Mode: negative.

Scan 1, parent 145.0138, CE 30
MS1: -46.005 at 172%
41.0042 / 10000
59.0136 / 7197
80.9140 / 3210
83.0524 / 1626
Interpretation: The ion is C5H5O5-. RT = 1.1 min.
Peaks: m/z 41.0042 C2HO- | m/z 59.0136 C2H3O2- (C3H2O3 lost)

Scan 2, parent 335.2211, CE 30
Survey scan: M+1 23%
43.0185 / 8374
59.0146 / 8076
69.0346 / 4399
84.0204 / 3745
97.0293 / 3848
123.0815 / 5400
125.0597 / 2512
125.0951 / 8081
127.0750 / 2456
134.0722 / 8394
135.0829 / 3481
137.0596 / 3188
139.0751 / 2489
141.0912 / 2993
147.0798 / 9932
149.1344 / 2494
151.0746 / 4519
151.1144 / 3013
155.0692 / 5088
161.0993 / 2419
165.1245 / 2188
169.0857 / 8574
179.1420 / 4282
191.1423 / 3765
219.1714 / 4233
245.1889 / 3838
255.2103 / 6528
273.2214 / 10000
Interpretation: The ion is C20H31O4-. RT = 1.1 min.
Peaks: m/z 43.0185 C2H3O- | m/z 59.0146 C2H3O2- | m/z 69.0346 C4H5O- | m/z 97.0293 C5H5O2- | m/z 123.0815 C8H11O- | m/z 125.0597 C7H9O2- | m/z 125.0951 C8H13O- | m/z 127.0750 C7H11O2- | m/z 135.0829 C9H11O- | m/z 137.0596 C8H9O2- | m/z 139.0751 C8H11O2- | m/z 141.0912 C8H13O2- | m/z 147.0798 C10H11O- | m/z 149.1344 C11H17- | m/z 151.0746 C9H11O2- | m/z 155.0692 C8H11O3- | m/z 169.0857 C9H13O3- | m/z 179.1420 C12H19O- | m/z 191.1423 C13H19O- | m/z 245.1889 C17H25O- (C3H6O3 lost) | m/z 255.2103 C19H27- (CH4O4 lost) | m/z 273.2214 C19H29O- (CH2O3 lost)

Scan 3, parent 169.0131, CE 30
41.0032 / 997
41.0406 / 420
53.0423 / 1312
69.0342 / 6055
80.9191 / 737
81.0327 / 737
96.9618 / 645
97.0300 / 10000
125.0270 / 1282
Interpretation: C7H5O5-; most likely C7H6O5 as [M-H]-. No structure assigned. RT = 1.1 min.
Peaks: m/z 41.0032 C2HO- | m/z 69.0342 C4H5O- (C3O4 lost) | m/z 81.0327 C5H5O- (C2O4 lost) | m/z 97.0300 C5H5O2- (C2O3 lost)

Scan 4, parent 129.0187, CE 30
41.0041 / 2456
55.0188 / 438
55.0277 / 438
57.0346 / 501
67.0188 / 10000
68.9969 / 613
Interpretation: C5H5O4-; most likely C5H6O4 as [M-H]-. No structure assigned. RT = 1.1 min.
Chance of each structure for C5H6O4 [M-H]-: 4,5-Dioxopentanoic acid, O=CC(=O)CCC(=O)O: 0.07 | 2-hydroxy-4-oxopent-2-enoic acid, CC(=O)C=C(O)C(=O)O: 0.05 | 2-hydroxy-3-(hydroxymethyl)-2H-furan-5-one, O=C1C=C(CO)C(O)O1: 0.04 | C=C(C=O)C(O)C(=O)O (in silico): 0.03 | not listed: 0.81
Peaks: m/z 41.0041 C2HO- (C3H4O3 lost) | m/z 55.0188 C3H3O- (C2H2O3 lost) | m/z 57.0346 C3H5O- (C2O3 lost) | m/z 67.0188 C4H3O- (CH2O3 lost) | m/z 68.9969 C3HO2- (C2H4O2 lost)

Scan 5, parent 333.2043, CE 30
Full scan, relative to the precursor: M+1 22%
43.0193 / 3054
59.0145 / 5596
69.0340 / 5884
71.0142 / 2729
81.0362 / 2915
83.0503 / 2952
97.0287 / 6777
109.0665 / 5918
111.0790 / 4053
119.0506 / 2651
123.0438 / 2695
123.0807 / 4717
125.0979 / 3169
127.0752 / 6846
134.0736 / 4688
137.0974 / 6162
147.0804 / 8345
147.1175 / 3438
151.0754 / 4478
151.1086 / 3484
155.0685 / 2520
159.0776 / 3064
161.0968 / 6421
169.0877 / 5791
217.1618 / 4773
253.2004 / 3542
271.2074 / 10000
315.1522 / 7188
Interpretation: C20H29O4-; most likely C20H30O4 as [M-H]-. No structure assigned. RT = 1.1 min.
Peaks: m/z 43.0193 C2H3O- | m/z 59.0145 C2H3O2- | m/z 69.0340 C4H5O- | m/z 71.0142 C3H3O2- | m/z 81.0362 C5H5O- | m/z 83.0503 C5H7O- | m/z 97.0287 C5H5O2- | m/z 109.0665 C7H9O- | m/z 119.0506 C8H7O- | m/z 123.0438 C7H7O2- | m/z 123.0807 C8H11O- | m/z 125.0979 C8H13O- | m/z 127.0752 C7H11O2- | m/z 137.0974 C9H13O- | m/z 147.0804 C10H11O- | m/z 147.1175 C11H15- | m/z 151.0754 C9H11O2- | m/z 161.0968 C11H13O- | m/z 169.0877 C9H13O3- | m/z 217.1618 C15H21O- | m/z 271.2074 C19H27O- (CH2O3 lost)

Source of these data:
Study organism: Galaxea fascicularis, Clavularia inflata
Instrument: ABI Sciex 6600 TripleTOF
Sample metadata: method: HILIC, negative mode; treatment: control (27 °C); time: 72 h; material: whole coral holobiont; chromatography: HILIC; ACQUITY UPLC BEH Amide (100 x 2.1mm,1.7um)
Title: Lineage-Specific Thermal Tolerance Mechanisms in Stony and Soft Corals: Insights from Photophysiology and Metabolomics
